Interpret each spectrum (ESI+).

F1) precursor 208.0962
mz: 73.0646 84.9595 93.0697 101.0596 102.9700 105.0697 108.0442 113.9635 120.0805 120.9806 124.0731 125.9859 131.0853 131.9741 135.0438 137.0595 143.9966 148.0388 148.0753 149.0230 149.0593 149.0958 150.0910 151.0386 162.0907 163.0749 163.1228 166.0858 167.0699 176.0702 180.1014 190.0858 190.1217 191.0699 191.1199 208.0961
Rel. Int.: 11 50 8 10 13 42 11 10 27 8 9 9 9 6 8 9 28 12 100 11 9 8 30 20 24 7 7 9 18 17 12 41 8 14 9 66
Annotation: The ion is C11H14NO3+. tR 187 s.
Peak formulas, by exact mass: 208.0961 C11H14NO3+ precursor | 191.0699 C11H11O3+ (loss of NH3) | 190.0858 C11H12NO2+ (loss of H2O) | 180.1014 C10H14NO2+ (loss of CO) | 176.0702 C10H10NO2+ (loss of CH4O) | 167.0699 C9H11O3+ (loss of C2H3N) | 166.0858 C9H12NO2+ (loss of C2H2O) | 163.0749 C10H11O2+ (loss of CH3NO) | 162.0907 C10H12NO+ (loss of CH2O2) | 151.0386 C8H7O3+ (loss of C3H7N) | 150.0910 C9H12NO+ (loss of C2H2O2) | 149.0958 C10H13O+ (loss of CHNO2) | 149.0593 C9H9O2+ (loss of C2H5NO) | 149.0230 C8H5O3+ (loss of C3H9N) | 148.0753 C9H10NO+ (loss of C2H4O2) | 148.0388 C8H6NO2+ (loss of C3H8O) | 137.0595 C8H9O2+ (loss of C3H5NO) | 135.0438 C8H7O2+ (loss of C3H7NO) | 131.0853 C10H11+ (loss of CH3NO3) | 120.0805 C8H10N+ (loss of C3H4O3) | 108.0442 C6H6NO+ | 105.0697 C8H9+ | 101.0596 C5H9O2+ | 93.0697 C7H9+ | 73.0646 C4H9O+

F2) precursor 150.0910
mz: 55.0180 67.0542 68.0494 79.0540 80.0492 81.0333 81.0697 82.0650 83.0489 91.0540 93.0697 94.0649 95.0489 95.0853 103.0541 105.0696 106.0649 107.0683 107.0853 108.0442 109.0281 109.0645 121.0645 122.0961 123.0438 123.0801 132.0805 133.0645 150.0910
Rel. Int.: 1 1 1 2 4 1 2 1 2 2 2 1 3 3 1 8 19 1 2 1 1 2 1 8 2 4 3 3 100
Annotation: The ion is C9H12NO+. tR 188 s.
Peak formulas, by exact mass: 150.0910 C9H12NO+ precursor | 133.0645 C9H9O+ (loss of NH3) | 132.0805 C9H10N+ (loss of H2O) | 123.0801 C8H11O+ (loss of HCN) | 122.0961 C8H12N+ (loss of CO) | 121.0645 C8H9O+ (loss of CH3N) | 109.0645 C7H9O+ (loss of C2H3N) | 108.0442 C6H6NO+ (loss of C3H6) | 107.0853 C8H11+ (loss of HNCO) | 106.0649 C7H8N+ (loss of C2H4O) | 105.0696 C8H9+ (loss of CH3NO) | 103.0541 C8H7+ (loss of CH5NO) | 95.0853 C7H11+ (loss of C2HNO) | 95.0489 C6H7O+ (loss of C3H5N) | 94.0649 C6H8N+ (loss of C3H4O) | 93.0697 C7H9+ (loss of C2H3NO) | 91.0540 C7H7+ (loss of C2H5NO) | 83.0489 C5H7O+ (loss of C4H5N) | 82.0650 C5H8N+ (loss of C4H4O) | 81.0697 C6H9+ (loss of C3H3NO) | 81.0333 C5H5O+ (loss of C4H7N) | 80.0492 C5H6N+ (loss of C4H6O) | 79.0540 C6H7+ (loss of C3H5NO) | 68.0494 C4H6N+ (loss of C5H6O) | 67.0542 C5H7+ (loss of C4H5NO) | 55.0180 C3H3O+ (loss of C6H9N)

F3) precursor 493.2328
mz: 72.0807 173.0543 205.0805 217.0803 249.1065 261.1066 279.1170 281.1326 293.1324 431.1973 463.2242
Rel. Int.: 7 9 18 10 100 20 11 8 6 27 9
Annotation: No confident match or formula. tR 188 s.

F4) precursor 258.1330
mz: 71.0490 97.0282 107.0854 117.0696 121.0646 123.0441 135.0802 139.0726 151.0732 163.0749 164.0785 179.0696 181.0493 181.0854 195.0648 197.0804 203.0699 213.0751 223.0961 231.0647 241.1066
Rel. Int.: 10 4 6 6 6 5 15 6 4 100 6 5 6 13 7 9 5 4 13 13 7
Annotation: Likely formula C12H16O5 ([M+NH4]+, ion C12H20NO5+). tR 190 s.
Peak formulas, by exact mass: 241.1066 C12H17O5+ (loss of NH3) | 223.0961 C12H15O4+ (loss of H2O + NH3) | 213.0751 C10H13O5+ (loss of C2H7N) | 197.0804 C10H13O4+ (loss of C2H7NO) | 195.0648 C10H11O4+ (loss of C2H9NO) | 181.0854 C10H13O3+ (loss of C2H7NO2) | 181.0493 C9H9O4+ (loss of C3H11NO) | 179.0696 C10H11O3+ (loss of C2H9NO2) | 163.0749 C10H11O2+ (loss of C2H9NO3) | 135.0802 C9H11O+ | 123.0441 C7H7O2+ | 121.0646 C8H9O+ | 117.0696 C9H9+ | 107.0854 C8H11+ | 97.0282 C5H5O2+ | 71.0490 C4H7O+

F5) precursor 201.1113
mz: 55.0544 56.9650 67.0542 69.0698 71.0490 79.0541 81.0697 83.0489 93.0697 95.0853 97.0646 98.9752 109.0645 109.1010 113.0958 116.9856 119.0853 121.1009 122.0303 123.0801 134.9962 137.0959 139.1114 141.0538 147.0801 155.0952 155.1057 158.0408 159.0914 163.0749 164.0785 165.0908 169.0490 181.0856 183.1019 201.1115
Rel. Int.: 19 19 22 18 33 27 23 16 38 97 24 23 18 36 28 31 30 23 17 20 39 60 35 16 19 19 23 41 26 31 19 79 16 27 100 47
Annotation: The ion is C10H17O4+. tR 190 s.
Peak formulas, by exact mass: 201.1115 C10H17O4+ precursor | 183.1019 C10H15O3+ (loss of H2O) | 165.0908 C10H13O2+ (loss of 2 H2O) | 155.1057 C9H15O2+ (loss of CH2O2) | 147.0801 C10H11O+ (loss of 3 H2O) | 141.0538 C7H9O3+ (loss of C3H8O) | 139.1114 C9H15O+ (loss of CH2O3) | 137.0959 C9H13O+ (loss of CH2O2 + H2O) | 123.0801 C8H11O+ (loss of C2H6O3) | 121.1009 C9H13+ (loss of CH4O4) | 119.0853 C9H11+ (loss of CH6O4) | 113.0958 C7H13O+ (loss of C3H4O3) | 109.1010 C8H13+ (loss of C2H4O4) | 109.0645 C7H9O+ (loss of C3H8O3) | 97.0646 C6H9O+ | 95.0853 C7H11+ | 93.0697 C7H9+ | 83.0489 C5H7O+ | 81.0697 C6H9+ | 79.0541 C6H7+ | 71.0490 C4H7O+ | 69.0698 C5H9+ | 67.0542 C5H7+ | 55.0544 C4H7+

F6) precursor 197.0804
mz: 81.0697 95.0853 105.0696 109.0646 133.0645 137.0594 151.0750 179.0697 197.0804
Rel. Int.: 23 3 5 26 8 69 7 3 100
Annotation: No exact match. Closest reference: Terrein, CCCC1CC(=O)C(=O)C1=O ([M+H]+ 155.0703), shifted by +42.0106 (+C2H2O). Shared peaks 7, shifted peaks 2. Ion C10H13O4+, neutral C10H12O4. Suggests an acetyl group added. Treat the relationship as a lead only. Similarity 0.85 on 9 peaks. tR 191 s.
Peak formulas, by exact mass: 197.0804 C10H13O4+ precursor | 179.0697 C10H11O3+ (loss of H2O) | 151.0750 C9H11O2+ (loss of CH2O2) | 137.0594 C8H9O2+ (loss of C2H4O2) | 133.0645 C9H9O+ (loss of CH2O2 + H2O) | 109.0646 C7H9O+ (loss of C3H4O3) | 81.0697 C6H9+

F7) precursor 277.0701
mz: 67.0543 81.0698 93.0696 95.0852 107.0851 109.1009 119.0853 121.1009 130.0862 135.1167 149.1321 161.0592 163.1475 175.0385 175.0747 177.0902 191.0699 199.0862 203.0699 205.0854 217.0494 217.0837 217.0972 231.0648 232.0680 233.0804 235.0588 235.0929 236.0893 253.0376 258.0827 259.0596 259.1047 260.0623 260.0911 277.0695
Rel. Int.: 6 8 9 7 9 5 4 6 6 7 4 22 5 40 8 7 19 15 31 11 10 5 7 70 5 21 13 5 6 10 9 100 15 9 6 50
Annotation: Likely formula C14H12O6 ([M+H]+, ion C14H13O6+). tR 191 s.
Peak formulas, by exact mass: 277.0695 C14H13O6+ precursor | 259.0596 C14H11O5+ (loss of H2O) | 235.0588 C12H11O5+ (loss of C2H2O) | 233.0804 C13H13O4+ (loss of CO2) | 231.0648 C13H11O4+ (loss of CH2O2) | 217.0494 C12H9O4+ (loss of C2H4O2) | 205.0854 C12H13O3+ (loss of C2O3) | 203.0699 C12H11O3+ (loss of C2H2O3) | 191.0699 C11H11O3+ (loss of C3H2O3) | 177.0902 C11H13O2+ (loss of C3O4) | 175.0747 C11H11O2+ | 175.0385 C10H7O3+ | 161.0592 C10H9O2+ | 93.0696 C7H9+ | 81.0698 C6H9+ | 67.0543 C5H7+

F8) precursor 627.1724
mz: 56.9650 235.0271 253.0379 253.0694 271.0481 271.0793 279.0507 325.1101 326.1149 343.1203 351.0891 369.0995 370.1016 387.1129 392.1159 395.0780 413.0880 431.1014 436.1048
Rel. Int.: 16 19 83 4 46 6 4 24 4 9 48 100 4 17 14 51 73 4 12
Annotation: Unassigned. tR 191 s.

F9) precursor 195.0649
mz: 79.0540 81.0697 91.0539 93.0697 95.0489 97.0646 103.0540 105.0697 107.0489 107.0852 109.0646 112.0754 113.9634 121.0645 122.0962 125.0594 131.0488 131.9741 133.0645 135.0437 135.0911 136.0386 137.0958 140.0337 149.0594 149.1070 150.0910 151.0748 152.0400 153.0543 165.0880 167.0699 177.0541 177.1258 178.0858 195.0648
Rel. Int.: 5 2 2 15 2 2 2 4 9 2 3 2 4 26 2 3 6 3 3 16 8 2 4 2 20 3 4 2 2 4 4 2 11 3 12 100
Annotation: The ion is C10H11O4+. tR 192 s.
Peak formulas, by exact mass: 195.0648 C10H11O4+ precursor | 177.0541 C10H9O3+ (loss of H2O) | 167.0699 C9H11O3+ (loss of CO) | 153.0543 C8H9O3+ (loss of C2H2O) | 151.0748 C9H11O2+ (loss of CO2) | 149.0594 C9H9O2+ (loss of CH2O2) | 135.0437 C8H7O2+ (loss of C2H4O2) | 133.0645 C9H9O+ (loss of CH2O3) | 131.0488 C9H7O+ (loss of CH2O2 + H2O) | 125.0594 C7H9O2+ (loss of C3H2O2) | 121.0645 C8H9O+ (loss of C2H2O3) | 109.0646 C7H9O+ (loss of C3H2O3) | 107.0852 C8H11+ (loss of C2O4) | 107.0489 C7H7O+ (loss of C3H4O3) | 105.0697 C8H9+ (loss of C2H2O4) | 103.0540 C8H7+ (loss of C2H4O4) | 97.0646 C6H9O+ (loss of C4H2O3) | 95.0489 C6H7O+ | 93.0697 C7H9+ | 91.0539 C7H7+ | 81.0697 C6H9+ | 79.0540 C6H7+

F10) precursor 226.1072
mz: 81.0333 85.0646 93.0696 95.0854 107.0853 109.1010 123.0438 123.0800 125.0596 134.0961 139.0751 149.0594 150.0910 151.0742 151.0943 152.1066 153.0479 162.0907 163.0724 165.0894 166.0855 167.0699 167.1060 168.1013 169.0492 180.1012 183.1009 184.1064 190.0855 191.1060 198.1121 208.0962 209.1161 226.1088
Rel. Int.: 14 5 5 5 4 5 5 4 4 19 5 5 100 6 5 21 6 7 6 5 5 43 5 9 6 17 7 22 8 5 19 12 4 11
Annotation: Likely formula C11H15NO4 ([M+H]+, ion C11H16NO4+). tR 193 s.
Peak formulas, by exact mass: 226.1088 C11H16NO4+ precursor | 208.0962 C11H14NO3+ (loss of H2O) | 198.1121 C10H16NO3+ (loss of CO) | 190.0855 C11H12NO2+ (loss of 2 H2O) | 183.1009 C10H15O3+ (loss of HNCO) | 180.1012 C10H14NO2+ (loss of CH2O2) | 169.0492 C8H9O4+ (loss of C3H7N) | 168.1013 C9H14NO2+ (loss of C2H2O2) | 167.1060 C10H15O2+ (loss of CHNO2) | 167.0699 C9H11O3+ (loss of C2H5NO) | 166.0855 C9H12NO2+ (loss of C2H4O2) | 162.0907 C10H12NO+ (loss of CH2O2 + H2O) | 152.1066 C9H14NO+ (loss of C2H2O3) | 151.0742 C9H11O2+ (loss of C2H5NO2) | 150.0910 C9H12NO+ (loss of C2H4O3) | 149.0594 C9H9O2+ (loss of C2H7NO2) | 139.0751 C8H11O2+ (loss of C3H5NO2) | 134.0961 C9H12N+ (loss of C2H4O4) | 125.0596 C7H9O2+ | 123.0800 C8H11O+ | 123.0438 C7H7O2+ | 109.1010 C8H13+ | 107.0853 C8H11+ | 95.0854 C7H11+ | 93.0696 C7H9+ | 85.0646 C5H9O+ | 81.0333 C5H5O+

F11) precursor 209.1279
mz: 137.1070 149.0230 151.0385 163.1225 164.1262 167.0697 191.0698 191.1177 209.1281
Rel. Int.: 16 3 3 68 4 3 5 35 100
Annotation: The ion is C11H17N2O2+. tR 194 s.
Peak formulas, by exact mass: 209.1281 C11H17N2O2+ precursor | 191.1177 C11H15N2O+ (loss of H2O) | 163.1225 C10H15N2+ (loss of CH2O2) | 137.1070 C8H13N2+ (loss of C3H4O2)

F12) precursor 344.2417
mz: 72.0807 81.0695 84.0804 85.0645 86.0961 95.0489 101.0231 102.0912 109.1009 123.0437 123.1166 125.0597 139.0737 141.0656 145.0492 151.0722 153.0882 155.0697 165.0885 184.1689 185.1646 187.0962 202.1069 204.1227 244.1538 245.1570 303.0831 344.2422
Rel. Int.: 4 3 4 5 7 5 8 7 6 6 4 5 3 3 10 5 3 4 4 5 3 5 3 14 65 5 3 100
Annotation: Likely formula C18H33NO5 ([M+H]+, ion C18H34NO5+). Likely class: Fatty Acyls. tR 194 s.
Peak formulas, by exact mass: 344.2422 C18H34NO5+ precursor | 244.1538 C12H22NO4+ | 204.1227 C9H18NO4+ | 202.1069 C9H16NO4+ | 187.0962 C9H15O4+ | 184.1689 C11H22NO+ | 155.0697 C8H11O3+ | 145.0492 C6H9O4+ | 125.0597 C7H9O2+ | 123.1166 C9H15+ | 123.0437 C7H7O2+ | 109.1009 C8H13+ | 102.0912 C5H12NO+ | 101.0231 C4H5O3+ | 95.0489 C6H7O+ | 86.0961 C5H12N+ | 85.0645 C5H9O+ | 84.0804 C5H10N+ | 81.0695 C6H9+ | 72.0807 C4H10N+
Ranked candidates for C18H33NO5 [M+H]+: CC(C)OC(=O)CCC(=O)OCCN1C(C)(C)CC(O)CC1(C)C (in silico) (0.08) | COC(C)C(=O)CCC(=O)OCCN1C(C)(C)CC(O)CC1(C)C (0.06) | CCCOC(=O)CCC(=O)OCCN1C(C)(C)CC(O)CC1(C)C (in silico) (0.04) | none of these (0.82)

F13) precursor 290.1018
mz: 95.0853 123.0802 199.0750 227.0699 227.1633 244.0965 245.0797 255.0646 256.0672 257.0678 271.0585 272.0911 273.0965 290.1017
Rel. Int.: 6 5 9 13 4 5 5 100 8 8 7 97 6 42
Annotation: The ion is C15H16NO5+. tR 195 s.
Peak formulas, by exact mass: 290.1017 C15H16NO5+ precursor | 272.0911 C15H14NO4+ (loss of H2O) | 255.0646 C15H11O4+ (loss of H2O + NH3) | 245.0797 C14H13O4+ (loss of CH3NO) | 244.0965 C14H14NO3+ (loss of CH2O2) | 227.0699 C14H11O3+ (loss of CH5NO2) | 199.0750 C13H11O2+ (loss of C2H5NO3) | 123.0802 C8H11O+ | 95.0853 C7H11+

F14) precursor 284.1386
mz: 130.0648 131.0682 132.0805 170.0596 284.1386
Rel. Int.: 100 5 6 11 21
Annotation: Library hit: cyclo(L-Trp-L-Pro); C16H17N3O2; [M+H]+; O=C1NC(Cc2c[nH]c3ccccc23)C(=O)N2CCCC12. Class: Organic acids and derivatives / Carboxylic acids and derivatives. tR 196 s.
Peak formulas, by exact mass: 284.1386 C16H18N3O2+ precursor | 170.0596 C11H8NO+ | 132.0805 C9H10N+ from *Cc1c[nH]c2ccccc12 | 130.0648 C9H8N+ indolylmethyl (quinolinium)

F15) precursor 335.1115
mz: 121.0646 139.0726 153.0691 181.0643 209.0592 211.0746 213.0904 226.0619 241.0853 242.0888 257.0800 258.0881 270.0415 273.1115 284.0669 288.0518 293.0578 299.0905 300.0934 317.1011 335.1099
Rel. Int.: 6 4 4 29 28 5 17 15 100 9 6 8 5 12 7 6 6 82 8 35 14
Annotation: Likely formula C17H18O7 ([M+H]+, ion C17H19O7+). tR 196 s.
Peak formulas, by exact mass: 335.1099 C17H19O7+ precursor | 317.1011 C17H17O6+ (loss of H2O) | 299.0905 C17H15O5+ (loss of 2 H2O) | 273.1115 C16H17O4+ (loss of CH2O3) | 257.0800 C15H13O4+ (loss of C2H6O3) | 241.0853 C15H13O3+ (loss of C2H6O4) | 226.0619 C14H10O3+• | 213.0904 C14H13O2+ | 211.0746 C14H11O2+ | 209.0592 C14H9O2+ | 181.0643 C13H9O+ | 153.0691 C12H9+ | 121.0646 C8H9O+

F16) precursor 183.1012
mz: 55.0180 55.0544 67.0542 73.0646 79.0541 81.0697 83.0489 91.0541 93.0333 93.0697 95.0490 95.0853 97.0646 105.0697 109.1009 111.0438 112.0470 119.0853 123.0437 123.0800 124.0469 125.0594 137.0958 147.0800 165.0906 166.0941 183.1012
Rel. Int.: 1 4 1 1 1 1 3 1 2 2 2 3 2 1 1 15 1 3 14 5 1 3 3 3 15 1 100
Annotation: The ion is C10H15O3+. tR 196 s.
Peak formulas, by exact mass: 183.1012 C10H15O3+ precursor | 165.0906 C10H13O2+ (loss of H2O) | 147.0800 C10H11O+ (loss of 2 H2O) | 137.0958 C9H13O+ (loss of CH2O2) | 125.0594 C7H9O2+ (loss of C3H6O) | 123.0800 C8H11O+ (loss of C2H4O2) | 123.0437 C7H7O2+ (loss of C3H8O) | 119.0853 C9H11+ (loss of CH2O2 + H2O) | 111.0438 C6H7O2+ (loss of C4H8O) | 109.1009 C8H13+ (loss of C2H2O3) | 105.0697 C8H9+ (loss of C2H6O3) | 97.0646 C6H9O+ (loss of C4H6O2) | 95.0853 C7H11+ (loss of C3H4O3) | 95.0490 C6H7O+ (loss of C4H8O2) | 93.0697 C7H9+ (loss of C3H6O3) | 93.0333 C6H5O+ (loss of C4H10O2) | 91.0541 C7H7+ (loss of C3H8O3) | 83.0489 C5H7O+ | 81.0697 C6H9+ | 79.0541 C6H7+ | 73.0646 C4H9O+ | 67.0542 C5H7+ | 55.0544 C4H7+ | 55.0180 C3H3O+

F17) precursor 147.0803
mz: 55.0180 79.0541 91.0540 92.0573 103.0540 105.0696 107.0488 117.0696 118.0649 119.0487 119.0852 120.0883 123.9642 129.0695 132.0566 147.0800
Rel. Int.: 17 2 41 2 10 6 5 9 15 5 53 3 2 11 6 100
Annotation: The ion is C10H11O+. tR 198 s.
Peak formulas, by exact mass: 147.0800 C10H11O+ precursor | 132.0566 C9H8O+• | 129.0695 C10H9+ (loss of H2O) | 119.0852 C9H11+ (loss of CO) | 119.0487 C8H7O+ (loss of C2H4) | 117.0696 C9H9+ (loss of CH2O) | 107.0488 C7H7O+ (loss of C3H4) | 105.0696 C8H9+ (loss of C2H2O) | 103.0540 C8H7+ (loss of C2H4O) | 91.0540 C7H7+ (loss of C3H4O) | 79.0541 C6H7+ (loss of C4H4O) | 55.0180 C3H3O+ (loss of C7H8)

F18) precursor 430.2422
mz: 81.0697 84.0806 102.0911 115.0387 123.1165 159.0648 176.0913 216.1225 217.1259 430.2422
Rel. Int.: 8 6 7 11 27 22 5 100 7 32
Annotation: The ion is C21H36NO8+. Likely class: Carboxylic acids and derivatives. tR 202 s.
Peak formulas, by exact mass: 430.2422 C21H36NO8+ precursor | 216.1225 C10H18NO4+ | 176.0913 C7H14NO4+ | 159.0648 C7H11O4+ | 123.1165 C9H15+ | 115.0387 C5H7O3+ | 102.0911 C5H12NO+ | 84.0806 C5H10N+ | 81.0697 C6H9+

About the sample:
Sample origin: Alternaria
Instrument: Q Exactive
Preparation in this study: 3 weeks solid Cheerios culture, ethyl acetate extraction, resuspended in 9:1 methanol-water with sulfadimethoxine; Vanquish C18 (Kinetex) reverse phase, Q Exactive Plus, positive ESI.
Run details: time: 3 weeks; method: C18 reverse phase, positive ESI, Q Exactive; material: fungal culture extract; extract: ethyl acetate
Data set: Chemical and Genetic Fungal Diversity
Repository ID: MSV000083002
